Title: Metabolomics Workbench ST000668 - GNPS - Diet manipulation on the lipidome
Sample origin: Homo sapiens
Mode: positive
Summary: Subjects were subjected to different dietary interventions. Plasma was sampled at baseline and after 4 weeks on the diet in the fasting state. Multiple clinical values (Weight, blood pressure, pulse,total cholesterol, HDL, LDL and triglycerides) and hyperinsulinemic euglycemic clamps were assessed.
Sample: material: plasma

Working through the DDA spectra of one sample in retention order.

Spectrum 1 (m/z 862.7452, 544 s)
strong (>30%): 827.708 [C53H95O6+ (loss of H2O + NH3)] 862.743 [precursor]
medium (5-30%): 261.220 [C18H29O+] 545.453 [C35H61O4+] 549.484 [C35H65O4+] 571.467 599.499 709.548 752.648 809.697 [C53H93O5+ (loss of 2 H2O + NH3)] 841.684 858.706
weak (<5%): 243.209 547.467 561.447 573.483 [C37H65O4+] 613.479 617.503 745.617 752.762 844.733 845.708
Assignment: Likely formula C53H96O7 ([M+NH4]+, ion C53H100NO7+).

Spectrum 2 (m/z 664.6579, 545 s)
strong (>30%): 278.284 [C19H36N+] 634.647 [C42H84NO2+ (loss of CH2O)] 646.649 [C43H84NO2+ (loss of H2O)] 652.658
medium (5-30%): 264.267 [C18H34N+] 266.283 [C18H36N+] 284.294 [C18H38NO+] 367.335 368.388 [C24H50NO+] 369.350 616.632 628.634 [C43H82NO+ (loss of 2 H2O)] 664.659 [precursor]
weak (<5%): 265.271 279.195 296.295 [C19H38NO+] 302.304 370.354 478.390 492.402 647.548
Assignment: Likely formula C43H85NO3 ([M+H]+, ion C43H86NO3+). Class: Sphingolipids.

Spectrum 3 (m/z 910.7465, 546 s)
strong (>30%): 577.516 605.475 631.491 893.718 [C55H98NaO7+ (loss of NH3)] 904.747
medium (5-30%): 293.211 [C18H29O3+] 599.498 601.514 611.466 [C37H64NaO5+] 613.479 615.494 869.718 875.706 887.729
weak (<5%): 184.073 275.199 277.214 549.483 573.484 575.499 589.475 853.724
Assignment: The ion is C55H101NNaO7+. This ion alone may not settle the call.
